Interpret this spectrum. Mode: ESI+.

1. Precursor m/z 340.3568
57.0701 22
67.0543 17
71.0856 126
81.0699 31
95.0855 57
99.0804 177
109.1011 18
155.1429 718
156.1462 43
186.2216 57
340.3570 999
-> Ion formula probably C22H46NO+. Retention 380 s.
Ranked candidates for C22H46NO [M]+: CCCCCCCCCC[N+](C)(C)CCCCC(=O)CCCCC (in silico): 0.15; something else: 0.85
Annotated peaks: 71.0856 C5H11+; 81.0699 C6H9+; 95.0855 C7H11+; 99.0804 C6H11O+; 155.1429 C10H19O+ loss of C12H27N; 186.2216 C12H28N+ loss of C10H18O; 340.3570 C22H46NO+ precursor

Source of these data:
Source given for the study: built environment
Mass spectrometer: Q Exactive
Study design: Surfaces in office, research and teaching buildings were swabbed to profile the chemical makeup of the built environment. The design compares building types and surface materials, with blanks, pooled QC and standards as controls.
Surface location: floor_by_exit
Extract: 50% ethanol
Method: C18 positive ESI Q Exactive Plus
Material: Tile(Stone) surface swab
Setting: teaching building
Study: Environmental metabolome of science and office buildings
Tags: built environment
